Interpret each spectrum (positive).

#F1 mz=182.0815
strong (>30%): 136.0758 [C8H10NO+ (CH2O2 lost)] 164.0706 [C9H10NO2+ (H2O lost)] 182.0821 [precursor] 165.0544 [C9H9O3+ (NH3 lost)] 139.9821
medium (5-30%): 116.9663 154.0862 [C8H12NO2+ (CO lost)] 123.0441 [C7H7O2+ (C2H5NO lost)] 119.0492 [C8H7O+ (CH5NO2 lost)] 156.9974 147.0438 [C9H7O2+ (H2O + NH3 lost)] 108.0444 [C6H6NO+ (C3H6O2 lost)]
weak (<5%): 112.0755 [C6H10NO+ (C3H2O2 lost)] 165.1799
Which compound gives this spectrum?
C9H12NO3+ fits the precursor and fragments; [M+H]+ of C9H11NO3. Structure not assigned. RT 8.4 min.

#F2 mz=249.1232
strong (>30%): 232.0968 [C13H14NO3+ (NH3 lost)] 249.1235 [precursor] 158.0964 [C11H12N+ (C2H5NO3 lost)] 214.0860 [C13H12NO2+ (H2O + NH3 lost)] 231.1136 [C13H15N2O2+ (H2O lost)]
medium (5-30%): 172.0761 [C11H10NO+ (C2H7NO2 lost)] 144.0809 [C10H10N+] 188.0709 [C11H10NO2+ (C2H7NO lost)] 168.0810 [C12H10N+ (CH7NO3 lost)]
weak (<5%): 149.1071 [C9H13N2+] 203.0694 161.0963 196.0747 96.0266 85.9621
Annotation?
Composition C13H17N2O3+; not identified further. RT 8.4 min.

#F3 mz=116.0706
strong (>30%): 70.0652 [C4H8N+ pyrrolinium (proline/pyrrolidine immonium)] 116.0706 [precursor]
medium (5-30%): 74.9376 92.9482 56.9651
weak (<5%): 93.0544
What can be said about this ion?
Proline, O=C(O)C1CCCN1; C5H9NO2, [M+H]+. No standard was run. Class: Carboxylic acids and derivatives. RT 8.4 min.
Chance of each structure for C5H9NO2 [M+H]+: Proline, O=C(O)C1CCCN1, p=0.96; not listed, p=0.04

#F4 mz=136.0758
strong (>30%): 136.0758 [precursor] 91.0542 [C7H7+ (CH3NO lost)] 119.0492 [C8H7O+ (NH3 lost)]
medium (5-30%): 118.0650 [C8H8N+ (H2O lost)]
weak (<5%): 107.0493
Which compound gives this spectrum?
Composition C8H10NO+; not identified further. May be an in-source fragment. RT 8.5 min.

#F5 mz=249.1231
strong (>30%): 249.1233 [precursor]
medium (5-30%): 120.0808 [C8H10N+] 102.0551 [C4H8NO2+] 136.0755 [C8H10NO+] 203.0887 86.0965 [C5H12N+] 203.0697 [C12H11O3+ (CH6N2 lost)] 146.0965 [C10H12N+] 178.0859 [C10H12NO2+ (C3H5NO lost)] 189.0550 [C11H9O3+ (C2H8N2 lost)]
weak (<5%): 188.0712 [C11H10NO2+ (C2H7NO lost)] 231.0642 123.0443 [C7H7O2+] 149.0709 [C8H9N2O+]
Identity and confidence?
Ion C13H17N2O3+, likely [M+H]+ of C13H16N2O3; structure open. RT 8.5 min.

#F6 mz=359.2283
strong (>30%): 118.0862 [C5H12NO2+] 196.1445 [C10H18N3O+] 197.1284 [C10H17N2O2+] 214.1550 [C10H20N3O2+] 341.2184 [C16H29N4O4+ (H2O lost)] 72.0808 [C4H10N+] 224.1392 [C11H18N3O2+]
medium (5-30%): 242.1500 [C11H20N3O3+] 86.0964 [C5H12N+] 225.1233 [C11H17N2O3+] 216.1226 [C10H18NO4+] 129.0660 [C5H9N2O2+] 116.0707 [C5H10NO2+] 101.0708 [C4H9N2O+] 313.1028 169.1338 [C9H17N2O+] 83.0604 [C4H7N2+] 84.0444 [C4H6NO+] 342.2031 [C16H28N3O5+ (NH3 lost)]
weak (<5%): 231.1711 [C11H23N2O3+]
What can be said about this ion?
Ion C16H31N4O5+, likely [M+H]+ of C16H30N4O5; structure open. RT 8.6 min.

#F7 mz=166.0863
strong (>30%): 120.0807 [C8H10N+ (CH2O2 lost)] 138.0914 [C8H12NO+ (CO lost)] 166.0862 [precursor]
medium (5-30%): 124.0395 [C6H6NO2+ (C3H6 lost)] 120.0442 [C7H6NO+ (C2H6O lost)] 142.9670 80.0494 [C5H6N+ (C4H6O2 lost)] 138.0547 [C7H8NO2+ (C2H4 lost)] 110.0604 [C6H8NO+ (C3H4O lost)] 138.0638 122.0596 [C7H8NO+ (C2H4O lost)] 96.0443 [C5H6NO+ (C4H6O lost)] 142.9774 148.0392
weak (<5%): 95.0850 [C7H11+ (C2HNO2 lost)] 124.0472 115.9635 148.0754 [C9H10NO+ (H2O lost)] 148.1120 136.0759 74.0234 110.0965 76.0550
Annotation?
Composition C9H12NO2+; not identified further. RT 8.6 min.

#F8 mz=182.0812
strong (>30%): 182.0812 [precursor]
medium (5-30%): 164.0705 [C9H10NO2+ (H2O lost)] 137.0598 [C8H9O2+ (CH3NO lost)] 136.0757 [C8H10NO+ (CH2O2 lost)] 140.0707 [C7H10NO2+ (C2H2O lost)] 139.9819 122.0601 [C7H8NO+ (C2H4O2 lost)]
weak (<5%): 116.9661 136.0522 [C8H8O2+•] 123.0680 [C7H9NO+•] 108.0442 [C6H6NO+ (C3H6O2 lost)] 112.0755 [C6H10NO+ (C3H2O2 lost)] 154.0861 [C8H12NO2+ (CO lost)] 138.0919 [C8H12NO+ (CO2 lost)] 165.0543 [C9H9O3+ (NH3 lost)] 58.0653 [C3H8N+] 96.0807 [C6H10N+ (C3H2O3 lost)] 156.9971 149.8399 137.0830 87.0365 72.9457
Annotation?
Composition C9H12NO3+; not identified further. RT 8.6 min.

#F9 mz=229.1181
strong (>30%): 211.1076 [C10H15N2O3+ (H2O lost)] 169.0972 [C8H13N2O2+ (C2H4O2 lost)]
medium (5-30%): 141.1022 [C7H13N2O+ (C3H4O3 lost)] 113.0345 [C4H5N2O2+]
weak (<5%): 86.0964 [C5H12N+] 229.1177 [precursor] 116.0706 [C5H10NO2+] 85.0395 105.0699
Annotation?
Ion C10H17N2O4+, likely [M+H]+ of C10H16N2O4; structure open. Class: Carboxylic acids and derivatives. RT 8.6 min.
Chance of each structure for C10H16N2O4 [M+H]+: CC(C)CC1NC(=O)C(CC(=O)O)NC1=O, p=0.21; 2-(5-butan-2-yl-3,6-dioxopiperazin-2-yl)acetic acid, CCC(C)C1NC(=O)C(CC(=O)O)NC1=O (in silico), p=0.04; not listed, p=0.75

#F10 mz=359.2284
strong (>30%): 132.1020 [C6H14NO2+] 183.1127 [C9H15N2O2+] 200.1392 [C9H18N3O2+] 341.2180 [C16H29N4O4+ (H2O lost)] 86.0964 [C5H12N+] 182.1291 [C9H16N3O+] 210.1237 [C10H16N3O2+]
medium (5-30%): 228.1342 [C10H18N3O3+] 116.0704 [C5H10NO2+] 211.1083 [C10H15N2O3+] 313.1020 70.0652 [C4H8N+] 216.1227 [C10H18NO4+] 214.1077 [C10H16NO4+] 117.0738 72.0808 [C4H10N+] 231.1699 [C11H23N2O3+] 96.0444 [C5H6NO+] 323.1965 101.0710 [C4H9N2O+] 216.1422
weak (<5%): 84.0443 [C4H6NO+] 107.0491 [C7H7O+] 200.1106 341.1166 253.1173 227.1032 83.0603 155.1183 228.1104 253.0701 342.2024 129.0656 313.0673 256.1441
What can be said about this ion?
Ion C16H31N4O5+, likely [M+H]+ of C16H30N4O5; structure open. RT 8.7 min.

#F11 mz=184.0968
strong (>30%): 184.0967 [precursor] 166.0861 [C9H12NO2+ (H2O lost)] 138.0912 [C8H12NO+ (CH2O2 lost)] 124.0758 [C7H10NO+ (C2H4O2 lost)]
medium (5-30%): 120.0807 [C8H10N+ (CH2O2 + H2O lost)] 123.0804 [C8H11O+ (CH3NO2 lost)] 148.0756 [C9H10NO+ (2 H2O lost)]
weak (<5%): 95.0855 [C7H11+ (C2H3NO3 lost)] 138.0636 110.0963 [C7H12N+ (C2H2O3 lost)] 141.9789 138.1275 121.0646 [C8H9O+ (CH5NO2 lost)] 52.0135
Best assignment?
Composition C9H14NO3+; not identified further. RT 8.7 min.

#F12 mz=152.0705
strong (>30%): 152.0705 [precursor] 110.0600 [C6H8NO+ (C2H2O lost)] 124.0756 [C7H10NO+ (CO lost)]
medium (5-30%): 134.0596 [C8H8NO+ (H2O lost)] 96.0807 [C6H10N+ (C2O2 lost)]
weak (<5%): 141.0199 150.0258 107.9598 111.0439 [C6H7O2+ (C2H3N lost)] 107.0490 [C7H7O+ (CH3NO lost)] 134.0690 68.0495
Annotation?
Composition C8H10NO2+; not identified further. RT 8.7 min.

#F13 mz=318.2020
strong (>30%): 173.1284 [C8H17N2O2+]
medium (5-30%): 201.1232 [C9H17N2O3+] 86.0963 [C5H12N+]
weak (<5%): 300.0961
Best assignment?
Ion C14H28N3O5+, likely [M+H]+ of C14H27N3O5; structure open. Class: Carboxylic acids and derivatives. RT 8.7 min.
Chance of each structure for C14H27N3O5 [M+H]+: Ser-Ile-Val, CCC(C)C(NC(=O)C(N)CO)C(=O)NC(C(=O)O)C(C)C, p=0.35; Ser-Leu-Val, CC(C)CC(NC(=O)C(N)CO)C(=O)NC(C(=O)O)C(C)C, p=0.11; not listed, p=0.54

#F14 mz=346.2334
strong (>30%): 86.0964 [C5H12N+] 199.1803 [C11H23N2O+] 227.1749 [C12H23N2O2+]
medium (5-30%): 215.1393 [C10H19N2O3+] 186.1241 [C8H16N3O2+] 187.1270 328.2233 [C16H30N3O4+ (H2O lost)] 233.1501 [C10H21N2O4+] 328.1184 92.0800
weak (<5%): 300.1232 331.3494 109.0770 74.8949 89.9258
Annotation?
Ion C16H32N3O5+, likely [M+H]+ of C16H31N3O5; structure open. Class: Polypeptides. RT 8.7 min.

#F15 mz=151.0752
strong (>30%): 151.0753 [precursor] 123.0440 [C7H7O2+ (C2H4 lost)]
medium (5-30%): 128.0193 123.0809 [C8H11O+ (CO lost)] 105.0698 [C8H9+ (CH2O2 lost)] 95.0855 [C7H11+ (C2O2 lost)] 133.0649 [C9H9O+ (H2O lost)] 109.0651 [C7H9O+ (C2H2O lost)] 95.0490 [C6H7O+ (C3H4O lost)] 79.0543 [C6H7+ (C3H4O2 lost)]
weak (<5%): 133.1014 100.0242 91.0545 [C7H7+ (C2H4O2 lost)] 81.0700 [C6H9+ (C3H2O2 lost)] 105.0034 146.0295 93.0696 [C7H9+ (C2H2O2 lost)] 92.0786 67.0543 [C5H7+ (C4H4O2 lost)] 68.9973 [C3HO2+ (C6H10 lost)] 69.0446
What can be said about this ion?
Composition C9H11O2+; not identified further. RT 8.7 min.

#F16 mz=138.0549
strong (>30%): 67.0544 [C5H7+ (C2HNO2 lost)] 138.0550 [precursor]
medium (5-30%): 95.0491 [C6H7O+ (HNCO lost)] 65.0388 [C5H5+ (C2H3NO2 lost)] 110.0601 [C6H8NO+ (CO lost)]
weak (<5%): 92.0494 [C6H6N+ (CH2O2 lost)] 120.0443 [C7H6NO+ (H2O lost)]
What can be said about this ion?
Composition C7H8NO2+; not identified further. RT 8.8 min.

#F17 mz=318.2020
strong (>30%): 159.1128 [C7H15N2O2+] 187.1077 [C8H15N2O3+]
medium (5-30%): 132.1020 [C6H14NO2+] 86.0963 [C5H12N+] 72.0809 [C4H10N+]
weak (<5%): 60.0447 [C2H6NO+] 87.0553
Annotation?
Ion C14H28N3O5+, likely [M+H]+ of C14H27N3O5; structure open. Class: Carboxylic acids and derivatives. RT 8.8 min.
Chance of each structure for C14H27N3O5 [M+H]+: Ser-Val-Leu, CC(C)CC(NC(=O)C(NC(=O)C(N)CO)C(C)C)C(=O)O, p=0.15; Ser-Val-Ile, CCC(C)C(NC(=O)C(NC(=O)C(N)CO)C(C)C)C(=O)O, p=0.12; not listed, p=0.73

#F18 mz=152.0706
strong (>30%): 152.0706 [precursor] 108.0443 [C6H6NO+ (C2H4O lost)] 134.0600 [C8H8NO+ (H2O lost)] 110.0600 [C6H8NO+ (C2H2O lost)]
medium (5-30%): 106.0652 [C7H8N+ (CH2O2 lost)] 80.0494 [C5H6N+ (C3H4O2 lost)] 124.0760 [C7H10NO+ (CO lost)] 79.0543 [C6H7+ (C2H3NO2 lost)]
Which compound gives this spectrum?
Composition C8H10NO2+; not identified further. RT 8.8 min.

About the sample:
Source: Homo sapiens
Material: stool
Treatment: omnivore diet
Method: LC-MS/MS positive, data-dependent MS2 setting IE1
Extract: lyophilized
Project: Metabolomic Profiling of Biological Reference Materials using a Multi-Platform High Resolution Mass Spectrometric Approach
Keywords: Metabolomics, Biofluid
